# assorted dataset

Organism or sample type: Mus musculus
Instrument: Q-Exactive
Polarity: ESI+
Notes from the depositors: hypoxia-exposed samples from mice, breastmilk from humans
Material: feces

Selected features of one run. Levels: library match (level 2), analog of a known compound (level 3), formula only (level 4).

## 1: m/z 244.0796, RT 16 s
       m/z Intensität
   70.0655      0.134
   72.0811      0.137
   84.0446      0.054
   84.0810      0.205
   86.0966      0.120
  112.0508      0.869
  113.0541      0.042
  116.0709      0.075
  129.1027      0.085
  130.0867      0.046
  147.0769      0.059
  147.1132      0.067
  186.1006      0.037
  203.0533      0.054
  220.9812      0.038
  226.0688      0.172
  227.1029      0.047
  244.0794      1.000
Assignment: Likely formula C8H15NO6 ([M+Na]+, ion C8H15NNaO6+). Class: Organooxygen compounds. Estimated probability 0.96.
Chance of each structure for C8H15NO6 [M+Na]+: N-acetylglucosamine, CC(=O)NC1C(O)OC(CO)C(O)C1O 0.47 | N-Acetyl-D-Mannosamine, CC(=O)NC(C=O)C(O)C(O)C(O)CO 0.07 | CN(C=O)C1C(O)OC(CO)C(O)C1O 0.07 | none of these 0.39
Assigned peaks: 70.0655: C4H8N+ | 72.0811: C4H10N+ | 84.0446: C4H6NO+ | 84.0810: C5H10N+ | 86.0966: C5H12N+ | 116.0709: C5H10NO2+ | 130.0867: C6H12NO2+ | 203.0533: C6H12NaO6+ | 226.0688: C8H13NNaO5+ | 244.0794: precursor

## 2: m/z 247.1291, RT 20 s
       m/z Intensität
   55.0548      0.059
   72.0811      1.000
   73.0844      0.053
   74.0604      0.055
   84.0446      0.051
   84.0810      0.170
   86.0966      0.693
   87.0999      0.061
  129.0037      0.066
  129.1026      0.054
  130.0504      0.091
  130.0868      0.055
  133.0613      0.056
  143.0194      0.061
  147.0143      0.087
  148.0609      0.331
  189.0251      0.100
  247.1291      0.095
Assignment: Likely formula C10H18N2O5 ([M+H]+, ion C10H19N2O5+). Class: Carboxylic acids and derivatives. Estimated probability 0.97.
Chance of each structure for C10H18N2O5 [M+H]+: Val-Glu, CC(C)C(N)C(=O)NC(CCC(=O)O)C(=O)O 0.30 | gamma-glutamylvaline, CC(C)C(NC(=O)CCC(N)C(=O)O)C(=O)O 0.04 | none of these 0.66
Assigned peaks: 55.0548: C4H7+ | 72.0811: C4H10N+ | 74.0604: C3H8NO+ | 84.0446: C4H6NO+ | 84.0810: C5H10N+ | 86.0966: C5H12N+ | 129.1026: C6H13N2O+ | 130.0504: C5H8NO3+ | 130.0868: C6H12NO2+ | 133.0613: C4H9N2O3+ | 148.0609: C5H10NO4+ | 247.1291: precursor

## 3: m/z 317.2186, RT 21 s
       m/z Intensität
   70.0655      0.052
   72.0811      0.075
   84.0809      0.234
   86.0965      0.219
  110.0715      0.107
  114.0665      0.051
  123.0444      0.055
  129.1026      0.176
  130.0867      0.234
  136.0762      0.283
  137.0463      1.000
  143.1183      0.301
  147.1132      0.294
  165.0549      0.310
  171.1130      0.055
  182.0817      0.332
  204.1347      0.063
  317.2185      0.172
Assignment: Likely formula C14H28N4O4 ([M+H]+, ion C14H29N4O4+). Class: Polypeptides. Estimated probability 1.00.
Chance of each structure for C14H28N4O4 [M+H]+: glycylisoleucyllysine, CCC(C)C(NC(=O)CN)C(=O)NC(CCCCN)C(=O)O 0.06 | leucylglycyllysine, CC(C)CC(N)C(=O)NCC(=O)NC(CCCCN)C(=O)O 0.03 | isoleucylglycyllysine, CCC(C)C(N)C(=O)NCC(=O)NC(CCCCN)C(=O)O 0.03 | none of these 0.88
Assigned peaks: 70.0655: C4H8N+ | 72.0811: C4H10N+ | 84.0809: C5H10N+ | 86.0965: C5H12N+ | 110.0715: C5H8N3+ | 114.0665: C4H8N3O+ | 123.0444: C7H7O2+ | 129.1026: C6H13N2O+ | 130.0867: C6H12NO2+ | 136.0762: C8H10NO+ | 137.0463: C5H5N4O+ | 143.1183: C7H15N2O+ | 147.1132: C6H15N2O2+ | 165.0549: C9H9O3+ | 171.1130: C8H15N2O2+ | 204.1347: C8H18N3O3+ | 317.2185: precursor

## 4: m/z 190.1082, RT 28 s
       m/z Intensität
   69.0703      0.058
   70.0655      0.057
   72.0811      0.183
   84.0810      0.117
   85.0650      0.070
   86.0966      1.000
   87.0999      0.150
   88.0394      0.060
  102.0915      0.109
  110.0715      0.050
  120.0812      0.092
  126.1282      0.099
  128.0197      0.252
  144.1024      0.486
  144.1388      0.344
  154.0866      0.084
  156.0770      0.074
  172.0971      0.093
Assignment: Composition C8H16NO4+; not identified further. Class: Carboxylic acids and derivatives. Estimated probability 1.00.
Assigned peaks: 69.0703: C5H9+ | 70.0655: C4H8N+ | 72.0811: C4H10N+ | 84.0810: C5H10N+ | 85.0650: C5H9O+ | 86.0966: C5H12N+ | 88.0394: C3H6NO2+ | 102.0915: C5H12NO+ | 144.1024: C7H14NO2+ | 154.0866: C8H12NO2+ | 172.0971: C8H14NO3+

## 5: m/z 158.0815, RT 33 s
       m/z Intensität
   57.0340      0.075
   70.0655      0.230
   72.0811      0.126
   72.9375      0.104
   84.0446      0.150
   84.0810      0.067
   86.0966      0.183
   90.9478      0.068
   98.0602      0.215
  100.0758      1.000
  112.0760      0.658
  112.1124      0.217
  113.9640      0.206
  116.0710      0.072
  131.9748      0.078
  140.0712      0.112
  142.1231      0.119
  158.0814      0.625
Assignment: Likely formula C7H11NO3 ([M+H]+, ion C7H12NO3+). Estimated probability 0.88.
Chance of each structure for C7H11NO3 [M+H]+: N-acetylproline, CC(=O)N1CCCC1C(=O)O 0.19 | none of these 0.81
Assigned peaks: 57.0340: C3H5O+ | 70.0655: C4H8N+ | 72.0811: C4H10N+ | 84.0446: C4H6NO+ | 84.0810: C5H10N+ | 86.0966: C5H12N+ | 98.0602: C5H8NO+ | 100.0758: C5H10NO+ | 112.0760: C6H10NO+ | 116.0710: C5H10NO2+ | 140.0712: C7H10NO2+ | 158.0814: precursor

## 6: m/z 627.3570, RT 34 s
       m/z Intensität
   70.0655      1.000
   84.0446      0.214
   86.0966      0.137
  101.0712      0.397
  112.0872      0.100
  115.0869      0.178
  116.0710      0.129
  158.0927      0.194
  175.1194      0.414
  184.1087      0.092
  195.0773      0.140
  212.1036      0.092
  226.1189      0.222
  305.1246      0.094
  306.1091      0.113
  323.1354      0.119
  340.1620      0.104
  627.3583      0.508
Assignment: Likely formula C26H46N10O8 ([M+H]+, ion C26H47N10O8+). Class: Polypeptides. Estimated probability 0.99.
Assigned peaks: 70.0655: C4H8N+ | 84.0446: C4H6NO+ | 86.0966: C5H12N+ | 101.0712: C4H9N2O+ | 112.0872: C5H10N3+ | 115.0869: C5H11N2O+ | 116.0710: C5H10NO2+ | 158.0927: C6H12N3O2+ | 175.1194: C6H15N4O2+ | 184.1087: C8H14N3O2+ | 195.0773: C9H11N2O3+ | 212.1036: C9H14N3O3+ | 226.1189: C10H16N3O3+ | 306.1091: C14H16N3O5+ | 323.1354: C14H19N4O5+ | 340.1620: C14H22N5O5+ | 627.3583: precursor

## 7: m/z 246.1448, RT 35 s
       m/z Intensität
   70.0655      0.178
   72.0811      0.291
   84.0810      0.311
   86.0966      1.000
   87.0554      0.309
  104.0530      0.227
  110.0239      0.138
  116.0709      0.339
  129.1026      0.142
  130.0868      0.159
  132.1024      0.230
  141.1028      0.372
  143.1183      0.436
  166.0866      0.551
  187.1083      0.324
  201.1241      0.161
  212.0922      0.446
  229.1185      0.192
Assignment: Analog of aspartylleucine (CC(C)CC(NC(=O)C(N)CC(=O)O)C(=O)O); mass difference -0.9840, +HN -O. Ion C10H20N3O4+, neutral C10H19N3O4. Likely change: O replaced by NH (such as acid to amide). The formula is firmer than the structure.
Assigned peaks: 70.0655: C4H8N+ | 72.0811: C4H10N+ | 84.0810: C5H10N+ | 86.0966: C5H12N+ | 87.0554: C3H7N2O+ | 110.0239: C5H4NO2+ | 116.0709: C5H10NO2+ | 129.1026: C6H13N2O+ | 132.1024: C6H14NO2+ | 141.1028: C7H13N2O+ | 143.1183: C7H15N2O+ | 166.0866: C9H12NO2+ | 187.1083: C8H15N2O3+ | 201.1241: C9H17N2O3+ | 229.1185: C10H17N2O4+

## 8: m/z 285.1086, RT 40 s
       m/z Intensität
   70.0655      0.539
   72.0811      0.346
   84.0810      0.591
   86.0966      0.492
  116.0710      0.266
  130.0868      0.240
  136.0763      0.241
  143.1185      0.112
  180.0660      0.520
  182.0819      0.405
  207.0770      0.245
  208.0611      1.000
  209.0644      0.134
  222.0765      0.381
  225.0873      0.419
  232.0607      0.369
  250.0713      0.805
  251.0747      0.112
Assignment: Composition C12H17N2O6+; not identified further. Estimated probability 0.99.
Assigned peaks: 70.0655: C4H8N+ | 72.0811: C4H10N+ | 84.0810: C5H10N+ | 86.0966: C5H12N+ | 116.0710: C5H10NO2+ | 130.0868: C6H12NO2+ | 136.0763: C8H10NO+ | 180.0660: C9H10NO3+ | 182.0819: C9H12NO3+ | 207.0770: C10H11N2O3+ | 208.0611: C10H10NO4+ | 222.0765: C11H12NO4+ | 225.0873: C10H13N2O4+ | 232.0607: C12H10NO4+ | 250.0713: C12H12NO5+

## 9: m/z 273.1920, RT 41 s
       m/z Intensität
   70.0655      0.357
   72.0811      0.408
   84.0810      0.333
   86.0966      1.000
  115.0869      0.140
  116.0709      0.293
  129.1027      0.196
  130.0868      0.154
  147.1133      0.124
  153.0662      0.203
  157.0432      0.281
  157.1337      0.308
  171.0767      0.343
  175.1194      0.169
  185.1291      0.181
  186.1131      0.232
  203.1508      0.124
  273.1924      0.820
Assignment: Level 4: C12H24N4O3 | [M+H]+.
Assigned peaks: 70.0655: C4H8N+ | 72.0811: C4H10N+ | 84.0810: C5H10N+ | 86.0966: C5H12N+ | 115.0869: C5H11N2O+ | 116.0709: C5H10NO2+ | 129.1027: C6H13N2O+ | 130.0868: C6H12NO2+ | 147.1133: C6H15N2O2+ | 157.1337: C8H17N2O+ | 171.0767: C7H11N2O3+ | 175.1194: C6H15N4O2+ | 185.1291: C9H17N2O2+ | 186.1131: C9H16NO3+ | 203.1508: C8H19N4O2+ | 273.1924: precursor

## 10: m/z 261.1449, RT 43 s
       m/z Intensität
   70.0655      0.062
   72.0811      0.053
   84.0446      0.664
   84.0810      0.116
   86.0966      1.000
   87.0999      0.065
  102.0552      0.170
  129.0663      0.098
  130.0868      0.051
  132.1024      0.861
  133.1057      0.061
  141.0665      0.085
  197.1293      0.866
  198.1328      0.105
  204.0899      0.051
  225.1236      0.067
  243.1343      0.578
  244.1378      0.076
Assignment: Likely formula C11H20N2O5 ([M+H]+, ion C11H21N2O5+). Class: Carboxylic acids and derivatives. Estimated probability 0.97.
Chance of each structure for C11H20N2O5 [M+H]+: glutamylisoleucine, CCC(C)C(NC(=O)C(N)CCC(=O)O)C(=O)O 0.43 | Glu-Leu, CC(C)CC(NC(=O)C(N)CCC(=O)O)C(=O)O 0.03 | gamma-Glu-Ile, CCC(C)C(NC(=O)CCC(N)C(=O)O)C(=O)O 0.03 | none of these 0.51
Assigned peaks: 70.0655: C4H8N+ | 72.0811: C4H10N+ | 84.0446: C4H6NO+ | 84.0810: C5H10N+ | 86.0966: C5H12N+ | 102.0552: C4H8NO2+ | 129.0663: C5H9N2O2+ | 130.0868: C6H12NO2+ | 132.1024: C6H14NO2+ | 141.0665: C6H9N2O2+ | 197.1293: C10H17N2O2+ | 225.1236: C11H17N2O3+ | 243.1343: C11H19N2O4+

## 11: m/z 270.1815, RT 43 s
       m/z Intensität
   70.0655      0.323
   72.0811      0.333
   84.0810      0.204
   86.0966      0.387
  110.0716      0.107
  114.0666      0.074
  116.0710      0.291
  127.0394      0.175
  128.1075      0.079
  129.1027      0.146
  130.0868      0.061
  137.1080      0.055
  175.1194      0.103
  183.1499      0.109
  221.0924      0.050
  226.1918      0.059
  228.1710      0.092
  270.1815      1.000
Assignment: Composition C13H24N3O3+; not identified further. This ion alone may not settle the call. Estimated probability 0.92.
Assigned peaks: 70.0655: C4H8N+ | 72.0811: C4H10N+ | 84.0810: C5H10N+ | 86.0966: C5H12N+ | 110.0716: C5H8N3+ | 114.0666: C4H8N3O+ | 116.0710: C5H10NO2+ | 127.0394: C6H7O3+ | 128.1075: C7H14NO+ | 129.1027: C6H13N2O+ | 130.0868: C6H12NO2+ | 137.1080: C8H13N2+ | 183.1499: C10H19N2O+ | 226.1918: C12H24N3O+ | 228.1710: C11H22N3O2+ | 270.1815: precursor

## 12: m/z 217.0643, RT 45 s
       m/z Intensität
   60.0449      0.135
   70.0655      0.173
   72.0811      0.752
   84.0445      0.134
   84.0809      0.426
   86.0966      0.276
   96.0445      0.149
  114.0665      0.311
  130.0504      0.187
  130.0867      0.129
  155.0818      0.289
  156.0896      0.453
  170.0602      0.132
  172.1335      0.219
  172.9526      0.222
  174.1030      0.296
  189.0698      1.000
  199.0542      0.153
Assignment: Best ion formula, uncertain: C8H13N2O3S+. Estimated probability 0.53.
Assigned peaks: 60.0449: C2H6NO+ | 70.0655: C4H8N+ | 72.0811: C4H10N+ | 84.0445: C4H6NO+ | 84.0809: C5H10N+ | 86.0966: C5H12N+ | 96.0445: C5H6NO+ | 130.0504: C5H8NO3+ | 130.0867: C6H12NO2+ | 155.0818: C7H11N2O2+ | 189.0698: C7H13N2O2S+ | 199.0542: C8H11N2O2S+

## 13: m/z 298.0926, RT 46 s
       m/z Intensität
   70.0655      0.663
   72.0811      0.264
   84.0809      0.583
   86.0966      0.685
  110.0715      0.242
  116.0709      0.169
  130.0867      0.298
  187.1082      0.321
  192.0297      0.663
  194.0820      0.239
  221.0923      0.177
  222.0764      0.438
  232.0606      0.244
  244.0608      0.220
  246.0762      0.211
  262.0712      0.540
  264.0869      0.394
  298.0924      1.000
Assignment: Likely formula C13H15NO7 ([M+H]+, ion C13H16NO7+). Estimated probability 0.78.
Assigned peaks: 70.0655: C4H8N+ | 72.0811: C4H10N+ | 84.0809: C5H10N+ | 86.0966: C5H12N+ | 116.0709: C5H10NO2+ | 130.0867: C6H12NO2+ | 192.0297: C9H6NO4+ | 194.0820: C10H12NO3+ | 222.0764: C11H12NO4+ | 232.0606: C12H10NO4+ | 244.0608: C13H10NO4+ | 262.0712: C13H12NO5+ | 298.0924: precursor

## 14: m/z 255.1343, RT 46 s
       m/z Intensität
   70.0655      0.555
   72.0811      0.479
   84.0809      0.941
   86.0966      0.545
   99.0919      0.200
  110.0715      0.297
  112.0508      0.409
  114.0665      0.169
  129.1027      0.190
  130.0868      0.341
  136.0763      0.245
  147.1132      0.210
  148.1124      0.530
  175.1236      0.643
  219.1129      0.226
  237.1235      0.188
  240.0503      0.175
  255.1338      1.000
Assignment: Best ion formula, uncertain: C12H19N2O4+. Estimated probability 0.87.
Assigned peaks: 70.0655: C4H8N+ | 72.0811: C4H10N+ | 84.0809: C5H10N+ | 86.0966: C5H12N+ | 99.0919: C5H11N2+ | 129.1027: C6H13N2O+ | 130.0868: C6H12NO2+ | 136.0763: C8H10NO+ | 147.1132: C6H15N2O2+ | 148.1124: C10H14N+ | 175.1236: C11H15N2+ | 219.1129: C12H15N2O2+ | 237.1235: C12H17N2O3+ | 255.1338: precursor

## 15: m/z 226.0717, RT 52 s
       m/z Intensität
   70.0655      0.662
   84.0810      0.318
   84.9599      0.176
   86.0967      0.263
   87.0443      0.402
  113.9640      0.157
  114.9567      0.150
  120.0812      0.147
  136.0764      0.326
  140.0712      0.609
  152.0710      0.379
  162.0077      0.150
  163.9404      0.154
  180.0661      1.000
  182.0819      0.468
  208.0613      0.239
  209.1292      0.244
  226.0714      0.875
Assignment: Best ion formula, uncertain: C10H12NO5+. Estimated probability 0.70.
Assigned peaks: 70.0655: C4H8N+ | 87.0443: C4H7O2+ | 120.0812: C8H10N+ | 136.0764: C8H10NO+ | 140.0712: C7H10NO2+ | 152.0710: C8H10NO2+ | 180.0661: C9H10NO3+ | 182.0819: C9H12NO3+ | 208.0613: C10H10NO4+ | 226.0714: precursor

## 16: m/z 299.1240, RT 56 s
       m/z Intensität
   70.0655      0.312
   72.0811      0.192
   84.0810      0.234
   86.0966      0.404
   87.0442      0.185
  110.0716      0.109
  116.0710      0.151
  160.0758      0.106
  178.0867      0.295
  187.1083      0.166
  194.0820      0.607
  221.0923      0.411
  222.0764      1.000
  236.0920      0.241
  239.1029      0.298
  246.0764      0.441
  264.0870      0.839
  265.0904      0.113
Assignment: Best ion formula, uncertain: C13H19N2O6+. Estimated probability 0.74.
Chance of each structure for C13H15NO6 [M+NH4]+: O=C(O)CCc1cc(O)c2n(c1=O)C(C(=O)O)CCC2 0.16 | none of these 0.84
Assigned peaks: 70.0655: C4H8N+ | 72.0811: C4H10N+ | 84.0810: C5H10N+ | 86.0966: C5H12N+ | 87.0442: C4H7O2+ | 116.0710: C5H10NO2+ | 160.0758: C10H10NO+ | 178.0867: C10H12NO2+ | 187.1083: C8H15N2O3+ | 194.0820: C10H12NO3+ | 221.0923: C11H13N2O3+ | 222.0764: C11H12NO4+ | 236.0920: C12H14NO4+ | 239.1029: C11H15N2O4+ | 246.0764: C13H12NO4+ | 264.0870: C13H14NO5+

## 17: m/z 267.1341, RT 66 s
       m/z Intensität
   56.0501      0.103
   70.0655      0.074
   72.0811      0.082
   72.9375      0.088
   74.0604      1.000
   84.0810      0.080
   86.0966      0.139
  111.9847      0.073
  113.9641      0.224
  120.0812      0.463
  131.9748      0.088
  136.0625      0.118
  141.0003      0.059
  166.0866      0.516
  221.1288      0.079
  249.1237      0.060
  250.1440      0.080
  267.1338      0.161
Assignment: Tentative: H-Thr-Phe-OH (C13H18N2O4, [M+H]+), CC(O)C(N)C(=O)NC(Cc1ccccc1)C(=O)O, or a close isomer. (Organic acids and derivatives > Carboxylic acids and derivatives).
Assigned peaks: 56.0501: C3H6N+ | 70.0655: C4H8N+ | 72.0811: C4H10N+ | 74.0604: C3H8NO+ | 84.0810: C5H10N+ | 86.0966: C5H12N+ | 120.0812: C8H10N+ | 166.0866: C9H12NO2+ | 221.1288: C12H17N2O2+ | 249.1237: C13H17N2O3+ | 267.1338: precursor

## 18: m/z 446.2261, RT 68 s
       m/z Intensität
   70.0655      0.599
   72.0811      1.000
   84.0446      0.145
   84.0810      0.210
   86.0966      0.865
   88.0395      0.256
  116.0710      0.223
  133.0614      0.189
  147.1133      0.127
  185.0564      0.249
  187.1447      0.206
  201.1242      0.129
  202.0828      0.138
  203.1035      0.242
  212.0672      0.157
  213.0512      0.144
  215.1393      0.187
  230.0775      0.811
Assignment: Likely formula C18H31N5O8 ([M+H]+, ion C18H32N5O8+). Class: Polypeptides. Estimated probability 0.96.
Assigned peaks: 70.0655: C4H8N+ | 72.0811: C4H10N+ | 84.0446: C4H6NO+ | 84.0810: C5H10N+ | 86.0966: C5H12N+ | 88.0395: C3H6NO2+ | 116.0710: C5H10NO2+ | 133.0614: C4H9N2O3+ | 147.1133: C6H15N2O2+ | 185.0564: C7H9N2O4+ | 187.1447: C9H19N2O2+ | 201.1242: C9H17N2O3+ | 202.0828: C7H12N3O4+ | 203.1035: C8H15N2O4+ | 212.0672: C8H10N3O4+ | 213.0512: C8H9N2O5+ | 215.1393: C10H19N2O3+ | 230.0775: C8H12N3O5+

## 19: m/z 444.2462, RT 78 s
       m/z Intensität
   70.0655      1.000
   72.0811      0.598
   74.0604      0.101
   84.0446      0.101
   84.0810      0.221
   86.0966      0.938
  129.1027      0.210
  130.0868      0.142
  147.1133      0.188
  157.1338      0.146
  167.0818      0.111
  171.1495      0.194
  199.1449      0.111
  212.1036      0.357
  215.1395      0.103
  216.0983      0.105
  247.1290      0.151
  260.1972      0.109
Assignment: Likely formula C19H33N5O7 ([M+H]+, ion C19H34N5O7+). Estimated probability 0.96.
Assigned peaks: 70.0655: C4H8N+ | 72.0811: C4H10N+ | 74.0604: C3H8NO+ | 84.0446: C4H6NO+ | 84.0810: C5H10N+ | 86.0966: C5H12N+ | 129.1027: C6H13N2O+ | 130.0868: C6H12NO2+ | 147.1133: C6H15N2O2+ | 157.1338: C8H17N2O+ | 167.0818: C8H11N2O2+ | 171.1495: C9H19N2O+ | 199.1449: C10H19N2O2+ | 212.1036: C9H14N3O3+ | 215.1395: C10H19N2O3+ | 216.0983: C8H14N3O4+ | 247.1290: C10H19N2O5+ | 260.1972: C12H26N3O3+

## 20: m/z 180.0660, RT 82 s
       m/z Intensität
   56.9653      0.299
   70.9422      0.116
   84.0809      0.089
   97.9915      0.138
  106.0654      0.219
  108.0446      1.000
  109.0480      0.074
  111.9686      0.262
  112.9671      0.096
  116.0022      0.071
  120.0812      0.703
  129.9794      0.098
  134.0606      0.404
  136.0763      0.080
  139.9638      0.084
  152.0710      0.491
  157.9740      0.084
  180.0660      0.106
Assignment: Composition C9H10NO3+; not identified further. Estimated probability 0.99.
Chance of each structure: 2-[2-formyl-5-(hydroxymethyl)pyrrol-1-yl]propanoic acid, CC(C(=O)O)n1c(C=O)ccc1CO as [M+H-H2O]+ (in silico) 0.12 | CC1C(=O)OCc2ccc(C=O)n21 as [M+H]+ 0.08 | none of these 0.80
Assigned peaks: 106.0654: C7H8N+ | 108.0446: C6H6NO+ | 134.0606: C8H8NO+ | 136.0763: C8H10NO+ | 152.0710: C8H10NO2+ | 180.0660: precursor
